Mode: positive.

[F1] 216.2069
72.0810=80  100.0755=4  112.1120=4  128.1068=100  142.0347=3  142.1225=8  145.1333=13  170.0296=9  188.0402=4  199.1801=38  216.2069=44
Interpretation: C11H26N3O+; most likely C11H25N3O as [M+H]+. No structure assigned. Class: Carboximidic acids and derivatives. Estimated probability 1.00. Observed at 0.3 min.
Possible structures for C11H25N3O [M+H]+ (probability): CCCC(=O)NCCCNCCCCN (in silico) (11%); N-[3-(4-aminobutylamino)propyl]-2-methylpropanamide, CC(C)C(=O)NCCCNCCCCN (in silico) (4%); not listed (85%)
Peaks: 72.0810 C4H10N+; 112.1120 C7H14N+; 128.1068 C7H14NO+ (loss of C4H12N2); 142.1225 C8H16NO+ (loss of C3H10N2); 145.1333 C7H17N2O+ (loss of C4H9N); 199.1801 C11H23N2O+ (loss of NH3); 216.2069 C11H26N3O+ (precursor)

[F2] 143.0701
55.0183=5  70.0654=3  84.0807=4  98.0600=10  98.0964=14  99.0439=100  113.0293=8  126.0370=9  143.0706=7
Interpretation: Composition C7H11O3+; not identified further. Estimated probability 0.99. Observed at 0.4 min.
Possible structures for C7H12O4 [M+H-H2O]+ (probability): 2-(2-hydroxyethoxy)ethyl prop-2-enoate, C=CC(=O)OCCOCCO (27%); not listed (73%)
Peaks: 55.0183 C3H3O+ (loss of C4H8O2); 99.0439 C5H7O2+ (loss of C2H4O); 143.0706 C7H11O3+ (precursor)

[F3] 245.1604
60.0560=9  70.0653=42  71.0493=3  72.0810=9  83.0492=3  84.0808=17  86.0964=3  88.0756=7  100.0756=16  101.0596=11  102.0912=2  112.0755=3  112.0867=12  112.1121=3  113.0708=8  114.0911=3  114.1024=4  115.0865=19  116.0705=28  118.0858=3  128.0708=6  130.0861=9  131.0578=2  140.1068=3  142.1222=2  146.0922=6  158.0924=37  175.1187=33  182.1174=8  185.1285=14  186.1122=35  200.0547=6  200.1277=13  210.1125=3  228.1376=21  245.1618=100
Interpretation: [M+H]+ of C10H20N4O3. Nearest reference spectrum C4:0 N-Acyl Arginine, CCCC(=O)NC(CCCN=C(N)N)C(=O)O; the fit is partial, so an isomer is as likely. Observed at 0.4 min.
Peaks: 70.0653 C4H8N+; 71.0493 C4H7O+; 72.0810 C4H10N+; 88.0756 C4H10NO+; 100.0756 C5H10NO+; 112.0867 C5H10N3+; 113.0708 C5H9N2O+; 114.1024 C5H12N3+; 115.0865 C5H11N2O+; 116.0705 C5H10NO2+; 140.1068 C8H14NO+; 142.1222 C8H16NO+; 158.0924 C6H12N3O2+ (loss of C4H9NO); 175.1187 C6H15N4O2+ (loss of C4H6O); 185.1285 C9H17N2O2+ (loss of CH4N2O); 186.1122 C9H16NO3+ (loss of CH5N3); 245.1618 C10H21N4O3+ (precursor)

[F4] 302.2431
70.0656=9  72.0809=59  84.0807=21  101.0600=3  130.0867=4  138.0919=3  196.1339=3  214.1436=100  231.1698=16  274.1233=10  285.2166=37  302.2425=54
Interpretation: C15H32N3O3+; most likely C15H31N3O3 as [M+H]+. No structure assigned. Estimated probability 0.97. Observed at 0.5 min.
Possible structures for C15H31N3O3 [M+H]+ (probability): NCCCCNCCCNC(=O)CCCCCCC(=O)O (in silico) (17%); NCCCNCCCCNC(=O)CCCCCCC(=O)O (in silico) (3%); not listed (80%)
Peaks: 70.0656 C4H8N+; 72.0809 C4H10N+; 84.0807 C5H10N+; 130.0867 C6H12NO2+; 214.1436 C11H20NO3+ (loss of C4H12N2); 231.1698 C11H23N2O3+ (loss of C4H9N); 285.2166 C15H29N2O3+ (loss of NH3); 302.2425 C15H32N3O3+ (precursor)

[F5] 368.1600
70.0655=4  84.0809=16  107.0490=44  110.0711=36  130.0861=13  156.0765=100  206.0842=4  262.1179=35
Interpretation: Formula only (level 4): C20H21N3O4, [M+H]+. Observed at 0.5 min.
Peaks: 84.0809 C5H10N+; 107.0490 C7H7O+; 110.0711 C5H8N3+; 130.0861 C6H12NO2+; 156.0765 C6H10N3O2+; 262.1179 C13H16N3O3+

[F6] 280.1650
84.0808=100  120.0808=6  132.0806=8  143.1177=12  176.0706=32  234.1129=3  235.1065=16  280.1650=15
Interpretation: Composition C14H22N3O3+; not identified further. Estimated probability 0.98. Observed at 0.5 min.
Peaks: 84.0808 C5H10N+; 120.0808 C8H10N+; 132.0806 C9H10N+; 143.1177 C7H15N2O+; 176.0706 C10H10NO2+; 235.1065 C12H15N2O3+ (loss of C2H7N); 280.1650 C14H22N3O3+ (precursor)

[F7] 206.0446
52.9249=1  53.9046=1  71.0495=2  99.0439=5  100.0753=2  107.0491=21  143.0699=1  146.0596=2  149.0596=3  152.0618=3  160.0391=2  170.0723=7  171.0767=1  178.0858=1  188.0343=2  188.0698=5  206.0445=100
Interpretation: C10H8NO4+; most likely C10H7NO4 as [M+H]+. No structure assigned. Estimated probability 0.91. Observed at 0.7 min.
Possible structures for C10H7NO4 [M+H]+ (probability): xanthurenic acid, O=C(O)c1cc(O)c2cccc(O)c2n1 (6%); 6-hydroxykynurenic acid, O=C(O)c1cc(=O)c2cc(O)ccc2[nH]1 (4%); not listed (90%)
Peaks: 107.0491 C7H7O+ (loss of C3HNO3); 160.0391 C9H6NO2+ (loss of CH2O2); 188.0343 C10H6NO3+ (loss of H2O); 206.0445 C10H8NO4+ (precursor)

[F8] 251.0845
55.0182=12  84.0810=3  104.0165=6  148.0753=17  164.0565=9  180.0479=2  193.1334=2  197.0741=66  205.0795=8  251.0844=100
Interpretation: C12H15N2O2S+; most likely C12H14N2O2S as [M+H]+. No structure assigned. Estimated probability 0.72. Observed at 2.5 min.
Peaks: 55.0182 C3H3O+; 84.0810 C5H10N+; 104.0165 C3H6NOS+; 148.0753 C9H10NO+; 197.0741 C9H13N2OS+ (loss of C3H2O); 205.0795 C11H13N2S+ (loss of CH2O2); 251.0844 C12H15N2O2S+ (precursor)

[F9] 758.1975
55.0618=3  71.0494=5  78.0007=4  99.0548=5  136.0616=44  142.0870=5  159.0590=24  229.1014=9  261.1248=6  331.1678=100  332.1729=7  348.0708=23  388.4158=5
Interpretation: Composition C25H42N7O14P2S+; not identified further. Estimated probability 0.94. Observed at 2.6 min.
Peaks: 71.0494 C4H7O+; 99.0548 C4H7N2O+; 136.0616 C5H6N5+; 142.0870 C7H12NO2+; 159.0590 C6H11N2OS+

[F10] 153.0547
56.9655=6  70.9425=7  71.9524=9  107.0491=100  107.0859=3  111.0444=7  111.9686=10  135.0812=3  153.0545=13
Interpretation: C8H9O3+; most likely C8H8O3 as [M+H]+. No structure assigned. Estimated probability 0.99. Observed at 3.0 min.
Possible structures for C8H8O3 [M+H]+ (probability): 4-hydroxyphenylacetic acid, O=C(O)Cc1ccc(O)cc1 (38%); not listed (62%)
Peaks: 107.0491 C7H7O+ (loss of CH2O2); 111.0444 C6H7O2+ (loss of C2H2O); 153.0545 C8H9O3+ (precursor)

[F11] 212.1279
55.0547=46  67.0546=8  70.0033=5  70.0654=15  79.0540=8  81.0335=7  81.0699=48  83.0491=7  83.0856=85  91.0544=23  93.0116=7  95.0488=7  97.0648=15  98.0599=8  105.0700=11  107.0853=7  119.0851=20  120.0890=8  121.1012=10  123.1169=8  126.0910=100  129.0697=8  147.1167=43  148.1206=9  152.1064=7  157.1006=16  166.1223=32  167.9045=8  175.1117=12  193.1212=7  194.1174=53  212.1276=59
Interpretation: Composition C11H18NO3+; not identified further. Estimated probability 0.98. Observed at 3.3 min.
Peaks: 55.0547 C4H7+; 67.0546 C5H7+; 70.0654 C4H8N+; 79.0540 C6H7+; 81.0335 C5H5O+; 81.0699 C6H9+; 83.0491 C5H7O+; 83.0856 C6H11+; 91.0544 C7H7+; 95.0488 C6H7O+; 97.0648 C6H9O+; 98.0599 C5H8NO+; 105.0700 C8H9+; 107.0853 C8H11+; 119.0851 C9H11+ (loss of C2H7NO3); 121.1012 C9H13+ (loss of C2H5NO3); 123.1169 C9H15+ (loss of C2H3NO3); 126.0910 C7H12NO+ (loss of C4H6O2); 129.0697 C10H9+ (loss of CH9NO3); 152.1064 C9H14NO+ (loss of C2H4O2); 166.1223 C10H16NO+ (loss of CH2O2); 194.1174 C11H16NO2+ (loss of H2O); 212.1276 C11H18NO3+ (precursor)

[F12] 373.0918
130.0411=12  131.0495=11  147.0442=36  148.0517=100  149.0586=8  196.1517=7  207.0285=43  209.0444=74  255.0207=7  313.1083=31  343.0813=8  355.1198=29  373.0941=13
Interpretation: C19H17O8+; most likely C19H16O8 as [M+H]+. No structure assigned. Estimated probability 0.95. Observed at 3.6 min.
Possible structures for C19H16O8 [M+H]+ (probability): COc1c2c(cc3ccc(=O)oc13)OC(c1ccc(O)c(O)c1)C(CO)O2 (12%); COc1cc2ccc(=O)oc2c2c1OC(c1ccc(O)c(O)c1)C(CO)O2 (in silico) (6%); COc1cc2ccc(=O)oc2c2c1OC(CO)C(c1ccc(O)c(O)c1)O2 (in silico) (4%); not listed (78%)
Peaks: 130.0411 C9H6O+•; 131.0495 C9H7O+; 147.0442 C9H7O2+; 148.0517 C9H8O2+•; 207.0285 C10H7O5+; 209.0444 C10H9O5+; 343.0813 C18H15O7+ (loss of CH2O); 373.0941 C19H17O8+ (precursor)

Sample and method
Species: Mus musculus
Acquired on: Q Exactive
Study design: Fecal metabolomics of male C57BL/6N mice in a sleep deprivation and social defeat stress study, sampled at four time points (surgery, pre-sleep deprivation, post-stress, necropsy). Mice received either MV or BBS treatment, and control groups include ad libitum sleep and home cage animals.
Treatment: BBS (control)
Extract: methanol-water (1:1)
Method: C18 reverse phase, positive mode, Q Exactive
Material: stool
Strain: C57BL/6N
Sleep: sleep deprivation
Latitude and longitude as deposited: 42.06 N, 87.67 W
Time: surgery
Project: ONR Primary - Stool
Tags: sleep, GNPS, ONR, Stool, Metabolomics
Accession: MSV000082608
